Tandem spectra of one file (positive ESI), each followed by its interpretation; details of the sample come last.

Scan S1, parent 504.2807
67.0551 ; intensité 276 C5H7+
69.0707 ; intensité 359 C5H9+
79.0549 ; intensité 220 C6H7+
81.0705 ; intensité 1000 C6H9+
85.0293 ; intensité 245 C4H5O2+
85.0653 ; intensité 209 C5H9O+
91.0547 ; intensité 243 C7H7+
93.0705 ; intensité 605 C7H9+
95.0861 ; intensité 709 C7H11+
99.0810 ; intensité 691 C6H11O+
105.0703 ; intensité 520 C8H9+
107.0860 ; intensité 402 C8H11+
109.1015 ; intensité 329 C8H13+
119.0859 ; intensité 593 C9H11+
121.1013 ; intensité 238 C9H13+
147.1168 ; intensité 354 C11H15+
203.1796 ; intensité 371 C15H23+
221.1901 ; intensité 587 C15H25O+
Which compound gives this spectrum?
Likely formula C24H38O10 ([M+NH4]+, ion C24H42NO10+). (p = 0.96). Collision energy 27.5.

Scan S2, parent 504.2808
69.0343 ; intensité 235 C4H5O+
79.0549 ; intensité 346 C6H7+
81.0706 ; intensité 1000 C6H9+
85.0290 ; intensité 478 C4H5O2+
93.0704 ; intensité 393 C7H9+
95.0860 ; intensité 352 C7H11+
105.0705 ; intensité 251 C8H9+
107.0860 ; intensité 526 C8H11+
109.1015 ; intensité 320 C8H13+
119.0858 ; intensité 356 C9H11+
123.1166 ; intensité 298 C9H15+
127.0397 ; intensité 234 C6H7O3+
133.1012 ; intensité 265 C10H13+
135.1168 ; intensité 726 C10H15+
147.1169 ; intensité 370 C11H15+
203.1793 ; intensité 403 C15H23+
211.1324 ; intensité 228 C12H19O3+
221.1899 ; intensité 545 C15H25O+
What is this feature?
Likely formula C24H38O10 ([M+NH4]+, ion C24H42NO10+). (p = 0.95). Collision energy 27.5.

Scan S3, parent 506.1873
57.0344 ; intensité 131 C3H5O+
69.0343 ; intensité 762 C4H5O+
81.0342 ; intensité 243 C5H5O+
85.0290 ; intensité 623 C4H5O2+
87.0082 ; intensité 234 C3H3O3+
87.0447 ; intensité 272 C4H7O2+
91.0548 ; intensité 1000 C7H7+
97.0290 ; intensité 920 C5H5O2+
99.0445 ; intensité 183 C5H7O2+
105.0186 ; intensité 219 C3H5O4+
115.0393 ; intensité 474 C5H7O3+
127.0391 ; intensité 723 C6H7O3+
133.0497 ; intensité 296 C5H9O4+
137.0597 ; intensité 134 C8H9O2+
145.0495 ; intensité 622 C6H9O4+
163.1123 ; intensité 123 C11H15O+
231.0498 ; intensité 601 C9H11O7+
249.0605 ; intensité 521 C9H13O8+
Best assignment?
Likely formula C21H28O13 ([M+NH4]+, ion C21H32NO13+). (p = 0.95). Collision energy 27.5.

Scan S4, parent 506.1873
57.0343 ; intensité 83 C3H5O+
69.0343 ; intensité 371 C4H5O+
81.0342 ; intensité 95 C5H5O+
85.0290 ; intensité 296 C4H5O2+
87.0083 ; intensité 80 C3H3O3+
87.0447 ; intensité 138 C4H7O2+
91.0548 ; intensité 1000 C7H7+
97.0289 ; intensité 597 C5H5O2+
99.0445 ; intensité 68 C5H7O2+
105.0187 ; intensité 141 C3H5O4+
115.0393 ; intensité 248 C5H7O3+
127.0391 ; intensité 314 C6H7O3+
133.0496 ; intensité 142 C5H9O4+
145.0496 ; intensité 313 C6H9O4+
150.0760 ; intensité 114 C5H12NO4+
231.0502 ; intensité 159 C9H11O7+
245.1385 ; intensité 87 C12H21O5+
249.0600 ; intensité 67 C9H13O8+
Annotation?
Likely formula C21H28O13 ([M+NH4]+, ion C21H32NO13+). (p = 0.96). Collision energy 27.5.

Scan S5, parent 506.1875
57.0344 ; intensité 105 C3H5O+
69.0343 ; intensité 507 C4H5O+
81.0342 ; intensité 163 C5H5O+
85.0291 ; intensité 551 C4H5O2+
87.0083 ; intensité 198 C3H3O3+
87.0447 ; intensité 143 C4H7O2+
91.0549 ; intensité 1000 C7H7+
97.0290 ; intensité 558 C5H5O2+
99.0446 ; intensité 100 C5H7O2+
105.0188 ; intensité 378 C3H5O4+
109.0288 ; intensité 164 C6H5O2+
115.0394 ; intensité 225 C5H7O3+
127.0392 ; intensité 410 C6H7O3+
133.0497 ; intensité 161 C5H9O4+
145.0495 ; intensité 166 C6H9O4+
150.0763 ; intensité 169 C5H12NO4+
231.0503 ; intensité 151 C9H11O7+
345.0817 ; intensité 114 C14H17O10+ (C7H15NO3 lost)
Which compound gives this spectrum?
Likely formula C21H28O13 ([M+NH4]+, ion C21H32NO13+). (p = 0.99). Collision energy 27.5.

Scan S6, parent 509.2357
93.0706 ; intensité 9
149.8761 ; intensité 8
160.1476 ; intensité 7
246.7501 ; intensité 9
247.9027 ; intensité 8
261.1837 ; intensité 13
271.0445 ; intensité 9
287.0386 ; intensité 19 C9H12NaO9+
289.0535 ; intensité 20 C9H14NaO9+
344.0992 ; intensité 10
405.2239 ; intensité 9
423.2334 ; intensité 36
447.2345 ; intensité 53 C23H36NaO7+ (CH2O3 lost)
465.2455 ; intensité 210 C23H38NaO8+ (CO2 lost)
491.2247 ; intensité 367 C24H36NaO9+ (H2O lost)
492.2278 ; intensité 8
509.2356 ; intensité 1000 C24H38NaO10+ precursor
What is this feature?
Likely formula C24H38O10 ([M+Na]+, ion C24H38NaO10+). (p = 0.96). Collision energy 27.5.

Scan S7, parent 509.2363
69.0704 ; intensité 15
71.0499 ; intensité 40 C4H7O+
81.0706 ; intensité 49 C6H9+
95.0859 ; intensité 34
109.1011 ; intensité 10
203.0528 ; intensité 31
227.0528 ; intensité 11
245.0631 ; intensité 59 C8H14NaO7+
271.0428 ; intensité 10
287.0375 ; intensité 94 C9H12NaO9+
289.0529 ; intensité 1000 C9H14NaO9+
290.0571 ; intensité 13
465.2457 ; intensité 44 C23H38NaO8+ (CO2 lost)
509.2355 ; intensité 708 C24H38NaO10+ precursor
Best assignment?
Likely formula C24H38O10 ([M+Na]+, ion C24H38NaO10+). (p = 0.98). Collision energy 27.5.

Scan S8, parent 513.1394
57.0344 ; intensité 29
69.0343 ; intensité 81 C4H5O+
85.0291 ; intensité 51 C4H5O2+
87.0447 ; intensité 47 C4H7O2+
97.0289 ; intensité 43 C5H5O2+
234.0673 ; intensité 43
262.0622 ; intensité 38
277.0857 ; intensité 121 C18H13O3+
291.0648 ; intensité 40 C18H11O4+
305.0805 ; intensité 152 C19H13O4+
319.0594 ; intensité 38
333.0754 ; intensité 164 C20H13O5+ (C6H12O6 lost)
335.0912 ; intensité 40 C20H15O5+ (C6H10O6 lost)
337.1071 ; intensité 58 C20H17O5+ (C6H8O6 lost)
351.0858 ; intensité 110 C20H15O6+ (C6H10O5 lost)
363.0860 ; intensité 147 C21H15O6+ (C5H10O5 lost)
381.0966 ; intensité 1000 C21H17O7+ (C5H8O4 lost)
382.0997 ; intensité 33
Annotation?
Ion formula C26H25O11+; adduct and structure open. Likely class: Lignan glycosides. (p = 0.99). Collision energy 27.5.

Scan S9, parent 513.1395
69.0342 ; intensité 31
85.0290 ; intensité 87 C4H5O2+
151.0754 ; intensité 55 C9H11O2+
217.0645 ; intensité 39
234.0674 ; intensité 66
245.0599 ; intensité 63 C17H9O2+
249.0908 ; intensité 72 C17H13O2+
262.0624 ; intensité 92
275.0694 ; intensité 31
277.0858 ; intensité 198 C18H13O3+
293.0803 ; intensité 38
303.0649 ; intensité 40 C19H11O4+
305.0806 ; intensité 40 C19H13O4+
307.0960 ; intensité 133 C19H15O4+
321.0753 ; intensité 145 C19H13O5+ (C7H12O6 lost)
333.0754 ; intensité 31
351.0859 ; intensité 1000 C20H15O6+ (C6H10O5 lost)
352.0893 ; intensité 34
Which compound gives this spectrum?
Ion formula C26H25O11+; adduct and structure open. (p = 0.99). Collision energy 27.5.

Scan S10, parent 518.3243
60.0816 ; intensité 58 C3H10N+
71.0738 ; intensité 28
86.0971 ; intensité 284 C5H12N+
98.9846 ; intensité 25
104.1074 ; intensité 27
125.0000 ; intensité 218 C2H6O4P+
184.0734 ; intensité 1000 C5H15NO4P+
185.0768 ; intensité 12
500.3151 ; intensité 11
518.3259 ; intensité 26 C26H49NO7P+ precursor
Annotation?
[M+H]+ of LPC 18:3, C26H48NO7P (rule-based lipid annotation). Double-bond position and branching are not determined. Collision energy 27.5.

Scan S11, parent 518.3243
56.0503 ; intensité 14
58.0658 ; intensité 15
60.0816 ; intensité 174 C3H10N+
67.0550 ; intensité 29
71.0737 ; intensité 66
79.0549 ; intensité 17
81.0705 ; intensité 19
86.0970 ; intensité 505 C5H12N+
91.0547 ; intensité 10
93.0704 ; intensité 19
95.0860 ; intensité 14
98.9846 ; intensité 37
104.1074 ; intensité 1000 C5H14NO+
125.0000 ; intensité 289 C2H6O4P+
184.0733 ; intensité 986 C5H15NO4P+
258.1099 ; intensité 11
500.3133 ; intensité 78 C26H47NO6P+ (H2O lost)
518.3239 ; intensité 320 C26H49NO7P+ precursor
What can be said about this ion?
Lipid: LPC 18:3 (C26H48NO7P, [M+H]+). Double-bond position and branching are not determined. Collision energy 27.5.

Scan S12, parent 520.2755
81.0706 ; intensité 822 C6H9+
85.0289 ; intensité 463 C4H5O2+
91.0547 ; intensité 382 C7H7+
93.0704 ; intensité 1000 C7H9+
95.0861 ; intensité 557 C7H11+
105.0186 ; intensité 483 C3H5O4+
105.0703 ; intensité 730 C8H9+
107.0859 ; intensité 511 C8H11+
109.1016 ; intensité 288 C8H13+
111.0808 ; intensité 305 C7H11O+
119.0857 ; intensité 499 C9H11+
121.1013 ; intensité 465 C9H13+
127.0390 ; intensité 320 C6H7O3+
145.1011 ; intensité 670 C11H13+
159.1169 ; intensité 547 C12H15+
161.1325 ; intensité 713 C12H17+
201.1638 ; intensité 648 C15H21+
219.1743 ; intensité 375 C15H23O+
What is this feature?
Likely formula C24H38O11 ([M+NH4]+, ion C24H42NO11+). (p = 0.97). Collision energy 27.5.

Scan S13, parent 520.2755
79.0549 ; intensité 241 C6H7+
81.0706 ; intensité 694 C6H9+
85.0291 ; intensité 499 C4H5O2+
87.0083 ; intensité 270 C3H3O3+
91.0548 ; intensité 278 C7H7+
93.0704 ; intensité 785 C7H9+
95.0860 ; intensité 329 C7H11+
97.0290 ; intensité 227 C5H5O2+
105.0187 ; intensité 328 C3H5O4+
105.0704 ; intensité 359 C8H9+
107.0859 ; intensité 1000 C8H11+
109.1015 ; intensité 234 C8H13+
121.1014 ; intensité 455 C9H13+
127.0391 ; intensité 389 C6H7O3+
145.1011 ; intensité 383 C11H13+
149.1325 ; intensité 767 C11H17+
159.1169 ; intensité 249 C12H15+
201.1640 ; intensité 318 C15H21+
What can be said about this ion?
Likely formula C24H38O11 ([M+NH4]+, ion C24H42NO11+). (p = 0.99). Collision energy 27.5.

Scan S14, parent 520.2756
79.0549 ; intensité 209 C6H7+
81.0705 ; intensité 1000 C6H9+
91.0547 ; intensité 193 C7H7+
93.0704 ; intensité 359 C7H9+
95.0860 ; intensité 254 C7H11+
105.0702 ; intensité 316 C8H9+
107.0859 ; intensité 331 C8H11+
109.1016 ; intensité 246 C8H13+
119.0857 ; intensité 268 C9H11+
121.1013 ; intensité 211 C9H13+
133.1011 ; intensité 337 C10H13+
145.1012 ; intensité 344 C11H13+
159.1169 ; intensité 275 C12H15+
163.1118 ; intensité 213 C11H15O+
201.1637 ; intensité 482 C15H21+
219.1743 ; intensité 634 C15H23O+
271.0600 ; intensité 532 C15H11O5+
272.0633 ; intensité 805
Identity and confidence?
Likely formula C24H38O11 ([M+NH4]+, ion C24H42NO11+). (p = 0.99). Collision energy 27.5.

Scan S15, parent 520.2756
69.0343 ; intensité 207 C4H5O+
81.0341 ; intensité 178 C5H5O+
81.0706 ; intensité 306 C6H9+
85.0290 ; intensité 594 C4H5O2+
87.0083 ; intensité 296 C3H3O3+
91.0547 ; intensité 195 C7H7+
93.0704 ; intensité 675 C7H9+
95.0861 ; intensité 261 C7H11+
97.0290 ; intensité 267 C5H5O2+
105.0187 ; intensité 347 C3H5O4+
105.0703 ; intensité 221 C8H9+
107.0859 ; intensité 1000 C8H11+
109.0288 ; intensité 225 C6H5O2+
121.1015 ; intensité 388 C9H13+
127.0392 ; intensité 383 C6H7O3+
145.0496 ; intensité 206 C6H9O4+
145.1012 ; intensité 196 C11H13+
149.1326 ; intensité 821 C11H17+
Annotation?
Likely formula C24H38O11 ([M+NH4]+, ion C24H42NO11+). (p = 0.98). Collision energy 27.5.

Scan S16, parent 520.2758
69.0343 ; intensité 194 C4H5O+
81.0342 ; intensité 166 C5H5O+
81.0705 ; intensité 159 C6H9+
85.0290 ; intensité 384 C4H5O2+
87.0083 ; intensité 241 C3H3O3+
91.0547 ; intensité 149 C7H7+
93.0704 ; intensité 384 C7H9+
95.0860 ; intensité 223 C7H11+
97.0289 ; intensité 211 C5H5O2+
105.0186 ; intensité 254 C3H5O4+
105.0703 ; intensité 147 C8H9+
107.0859 ; intensité 1000 C8H11+
109.0289 ; intensité 120 C6H5O2+
121.1014 ; intensité 367 C9H13+
127.0392 ; intensité 277 C6H7O3+
145.0497 ; intensité 116 C6H9O4+
149.1326 ; intensité 735 C11H17+
167.1429 ; intensité 167 C11H19O+
Which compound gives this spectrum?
Likely formula C24H38O11 ([M+NH4]+, ion C24H42NO11+). (p = 0.97). Collision energy 27.5.

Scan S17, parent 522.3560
60.0816 ; intensité 181 C3H10N+
69.0706 ; intensité 28
71.0737 ; intensité 61
81.0705 ; intensité 22
86.0970 ; intensité 533 C5H12N+
98.9846 ; intensité 36
104.1074 ; intensité 993 C5H14NO+
125.0000 ; intensité 305 C2H6O4P+
151.0753 ; intensité 208 C9H11O2+
166.0626 ; intensité 34
181.0859 ; intensité 144 C10H13O3+
184.0733 ; intensité 1000 C5H15NO4P+
203.1064 ; intensité 21
217.1219 ; intensité 24
370.1790 ; intensité 25
385.2005 ; intensité 121
504.3441 ; intensité 80 C26H51NO6P+ (H2O lost)
522.3552 ; intensité 390 C26H53NO7P+ precursor
Best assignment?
[M+H]+ of LPC 18:1, C26H52NO7P (rule-based lipid annotation). Collision energy 27.5.

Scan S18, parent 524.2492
107.0496 ; intensité 34
151.0755 ; intensité 41 C9H11O2+
157.0651 ; intensité 26
165.0912 ; intensité 31
167.0705 ; intensité 90 C9H11O3+
171.0807 ; intensité 34
172.0877 ; intensité 28
174.1047 ; intensité 26
177.0913 ; intensité 25
184.0883 ; intensité 58
185.0591 ; intensité 24
188.0832 ; intensité 94
200.0838 ; intensité 52
203.1065 ; intensité 86 C13H15O2+
215.1067 ; intensité 350 C14H15O2+
233.1171 ; intensité 182 C14H17O3+
275.1277 ; intensité 1000 C16H19O4+
369.1687 ; intensité 41
What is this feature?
Likely formula C26H34O10 ([M+NH4]+, ion C26H38NO10+). (p = 1.00). Collision energy 27.5.

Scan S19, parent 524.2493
107.0496 ; intensité 63 C7H7O+
123.0443 ; intensité 72 C7H7O2+
131.0492 ; intensité 65 C9H7O+
137.0598 ; intensité 54 C8H9O2+
145.0646 ; intensité 51 C10H9O+
151.0753 ; intensité 89 C9H11O2+
163.0754 ; intensité 119 C10H11O2+
167.0703 ; intensité 1000 C9H11O3+
173.0600 ; intensité 54 C11H9O2+
181.0857 ; intensité 117 C10H13O3+
187.0752 ; intensité 84 C12H11O2+
193.0859 ; intensité 160 C11H13O3+
201.0908 ; intensité 55 C13H13O2+
219.1013 ; intensité 63 C13H15O3+
233.1172 ; intensité 131 C14H17O3+
323.1277 ; intensité 84
355.1538 ; intensité 285
387.1801 ; intensité 202 C22H27O6+ (C4H11NO4 lost)
Best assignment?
Likely formula C26H34O10 ([M+NH4]+, ion C26H38NO10+). Likely class: Dibenzylbutane lignans. (p = 1.00). Collision energy 27.5.
Chance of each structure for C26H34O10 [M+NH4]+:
  COc1cc(CC(COC(C)=O)C(COC(C)=O)Cc2cc(OC)c(O)c(OC)c2)cc(OC)c1O (in silico), p=0.13
  something else, p=0.87

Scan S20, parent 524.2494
107.0495 ; intensité 26
151.0752 ; intensité 34
165.0912 ; intensité 28
167.0705 ; intensité 89 C9H11O3+
171.0801 ; intensité 31
172.0882 ; intensité 31
184.0880 ; intensité 61
188.0832 ; intensité 87
189.0908 ; intensité 25
200.0833 ; intensité 48
201.0907 ; intensité 23
203.1066 ; intensité 74 C13H15O2+
205.1219 ; intensité 21
215.1066 ; intensité 323 C14H15O2+
233.1170 ; intensité 157 C14H17O3+
275.1277 ; intensité 1000 C16H19O4+
276.1313 ; intensité 24
369.1692 ; intensité 39
Identity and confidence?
Likely formula C26H34O10 ([M+NH4]+, ion C26H38NO10+). (p = 1.00). Collision energy 27.5.

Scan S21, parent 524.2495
107.0495 ; intensité 120 C7H7O+
123.0443 ; intensité 501 C7H7O2+
140.0467 ; intensité 116 C7H8O3+•
151.0754 ; intensité 639 C9H11O2+
165.0911 ; intensité 182 C10H13O2+
167.0704 ; intensité 517 C9H11O3+
177.0911 ; intensité 169 C11H13O2+
179.0704 ; intensité 98 C10H11O3+
183.0653 ; intensité 847 C9H11O4+
188.0833 ; intensité 119 C12H12O2+•
189.0910 ; intensité 204 C12H13O2+
203.1067 ; intensité 109 C13H15O2+
215.1067 ; intensité 367 C14H15O2+
217.1224 ; intensité 339 C14H17O2+
233.1175 ; intensité 133 C14H17O3+
275.1277 ; intensité 1000 C16H19O4+
337.1436 ; intensité 103
355.1544 ; intensité 158
Best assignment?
Likely formula C26H34O10 ([M+NH4]+, ion C26H38NO10+). (p = 1.00). Collision energy 27.5.
Chance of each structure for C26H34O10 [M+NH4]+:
  COc1ccc(CC(COC(C)=O)C(COC(C)=O)Cc2cc(OC)c(O)c(OC)c2O)cc1OC (in silico), p=0.15
  something else, p=0.85

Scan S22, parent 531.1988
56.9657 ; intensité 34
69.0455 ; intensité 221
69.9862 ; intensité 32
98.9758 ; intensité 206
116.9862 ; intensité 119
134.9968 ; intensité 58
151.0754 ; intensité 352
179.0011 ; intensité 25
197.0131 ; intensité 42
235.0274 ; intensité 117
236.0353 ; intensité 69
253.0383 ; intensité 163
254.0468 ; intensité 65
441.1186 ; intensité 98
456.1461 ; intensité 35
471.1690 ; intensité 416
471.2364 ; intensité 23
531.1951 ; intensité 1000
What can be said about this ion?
Unknown. Collision energy 27.5.

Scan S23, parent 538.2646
107.0495 ; intensité 26
151.0754 ; intensité 48 C9H11O2+
157.0654 ; intensité 26
165.0913 ; intensité 31
167.0701 ; intensité 89 C9H11O3+
171.0804 ; intensité 28
172.0880 ; intensité 39
177.0910 ; intensité 25
184.0882 ; intensité 64
188.0830 ; intensité 99
200.0834 ; intensité 52
203.1066 ; intensité 87 C13H15O2+
205.1221 ; intensité 29
215.1066 ; intensité 361 C14H15O2+
233.1171 ; intensité 188 C14H17O3+
275.1276 ; intensité 1000 C16H19O4+
276.1313 ; intensité 26
369.1694 ; intensité 41
Best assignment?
Likely formula C27H36O10 ([M+NH4]+, ion C27H40NO10+). Likely class: Dibenzylbutane lignans. (p = 0.98). Collision energy 27.5.
Chance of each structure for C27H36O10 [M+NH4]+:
  COc1ccc(CC(COC(C)=O)C(COC(C)=O)C(O)c2cc(OC)c(OC)c(OC)c2)cc1OC (in silico), p=0.12
  something else, p=0.88

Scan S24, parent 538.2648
106.0416 ; intensité 53
134.0363 ; intensité 71
148.0517 ; intensité 49
151.0753 ; intensité 52 C9H11O2+
152.0468 ; intensité 120 C8H8O3+•
166.0625 ; intensité 72
167.0702 ; intensité 1000 C9H11O3+
181.0858 ; intensité 479 C10H13O3+
187.0757 ; intensité 37
195.1015 ; intensité 35
201.0909 ; intensité 59 C13H13O2+
207.1012 ; intensité 35
216.1145 ; intensité 62
219.1014 ; intensité 38
233.1171 ; intensité 57 C14H17O3+
247.1327 ; intensité 167 C15H19O3+
369.1697 ; intensité 51
401.1957 ; intensité 282 C23H29O6+ (C4H11NO4 lost)
Which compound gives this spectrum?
Likely formula C27H36O10 ([M+NH4]+, ion C27H40NO10+). Likely class: Dibenzylbutane lignans. (p = 0.99). Collision energy 27.5.

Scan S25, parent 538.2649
151.0751 ; intensité 107 C9H11O2+
153.0549 ; intensité 48 C8H9O3+
165.0909 ; intensité 63 C10H13O2+
166.0626 ; intensité 99
172.0883 ; intensité 36
177.0907 ; intensité 39
181.0859 ; intensité 197 C10H13O3+
184.0880 ; intensité 61
188.0830 ; intensité 117 C12H12O2+•
200.0832 ; intensité 58
201.0912 ; intensité 63 C13H13O2+
203.1066 ; intensité 81 C13H15O2+
215.1066 ; intensité 341 C14H15O2+
233.1171 ; intensité 159 C14H17O3+
275.1276 ; intensité 1000 C16H19O4+
276.1332 ; intensité 35
305.1384 ; intensité 71 C17H21O5+
383.1854 ; intensité 131
Which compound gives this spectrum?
Likely formula C27H36O10 ([M+NH4]+, ion C27H40NO10+). Likely class: Dibenzylbutane lignans. (p = 0.99). Collision energy 27.5.
Chance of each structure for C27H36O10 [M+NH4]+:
  COc1ccc(CC(COC(C)=O)C(COC(C)=O)C(O)c2cc(OC)c(OC)c(OC)c2)cc1OC (in silico), p=0.12
  something else, p=0.88

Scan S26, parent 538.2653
151.0755 ; intensité 79 C9H11O2+
157.0647 ; intensité 31
165.0915 ; intensité 48 C10H13O2+
166.0627 ; intensité 98
171.0807 ; intensité 32
172.0880 ; intensité 48
177.0909 ; intensité 36
181.0859 ; intensité 186 C10H13O3+
184.0885 ; intensité 65
188.0831 ; intensité 105 C12H12O2+•
195.1017 ; intensité 40 C11H15O3+
200.0833 ; intensité 58
201.0909 ; intensité 54 C13H13O2+
203.1068 ; intensité 82 C13H15O2+
215.1067 ; intensité 345 C14H15O2+
233.1171 ; intensité 170 C14H17O3+
275.1277 ; intensité 1000 C16H19O4+
383.1848 ; intensité 106
What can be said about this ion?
Likely formula C27H36O10 ([M+NH4]+, ion C27H40NO10+). Likely class: Dibenzylbutane lignans. (p = 1.00). Collision energy 27.5.
Chance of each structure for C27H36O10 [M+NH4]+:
  COc1ccc(CC(COC(C)=O)C(COC(C)=O)C(O)c2cc(OC)c(OC)c(OC)c2)cc1OC (in silico), p=0.12
  something else, p=0.88

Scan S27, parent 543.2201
69.9780 ; intensité 15
81.0703 ; intensité 5 C6H9+
91.0547 ; intensité 6 C7H7+
116.0708 ; intensité 5
151.0753 ; intensité 45 C9H11O2+
161.0601 ; intensité 5 C10H9O2+
165.0929 ; intensité 7
166.0624 ; intensité 12 C9H10O3+•
169.0863 ; intensité 17 C9H13O3+
181.0859 ; intensité 51 C10H13O3+
189.0908 ; intensité 6 C12H13O2+
201.0917 ; intensité 7 C13H13O2+
203.1067 ; intensité 6 C13H15O2+
205.0471 ; intensité 9 C9H10NaO4+
215.1069 ; intensité 7 C14H15O2+
441.1890 ; intensité 14 C23H30NaO7+ (C4H6O3 lost)
483.2006 ; intensité 32 C25H32NaO8+ (C2H4O2 lost)
543.2200 ; intensité 1000 C27H36NaO10+ precursor
Which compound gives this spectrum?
Likely formula C27H36O10 ([M+Na]+, ion C27H36NaO10+). Likely class: Dibenzylbutane lignans. (p = 0.99). Collision energy 27.5.

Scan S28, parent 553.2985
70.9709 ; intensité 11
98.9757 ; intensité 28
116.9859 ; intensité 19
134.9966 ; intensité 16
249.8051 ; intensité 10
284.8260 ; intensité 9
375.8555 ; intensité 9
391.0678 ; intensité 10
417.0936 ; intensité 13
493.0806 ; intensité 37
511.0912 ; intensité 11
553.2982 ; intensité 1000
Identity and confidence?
Not annotated. Collision energy 27.5.

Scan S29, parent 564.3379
57.0343 ; intensité 131 C3H5O+
67.0551 ; intensité 148 C5H7+
71.0499 ; intensité 696 C4H7O+
81.0706 ; intensité 271 C6H9+
85.0290 ; intensité 1000 C4H5O2+
91.0548 ; intensité 112 C7H7+
93.0704 ; intensité 155 C7H9+
95.0861 ; intensité 345 C7H11+
105.0703 ; intensité 325 C8H9+
107.0859 ; intensité 305 C8H11+
109.1015 ; intensité 243 C8H13+
119.0858 ; intensité 247 C9H11+
121.1014 ; intensité 131 C9H13+
129.0547 ; intensité 347 C6H9O3+
133.1012 ; intensité 140 C10H13+
147.0651 ; intensité 138 C6H11O4+
147.1168 ; intensité 240 C11H15+
203.1795 ; intensité 491 C15H23+
Which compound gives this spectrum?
Likely formula C27H46O11 ([M+NH4]+, ion C27H50NO11+). (p = 0.96). Collision energy 27.5.

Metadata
Study organism: Rostellularia procumbens
Acquired on: Q Exactive
Study: Reference metabolome of Rostellularia procumbens, several tissues, redundant spectra removed
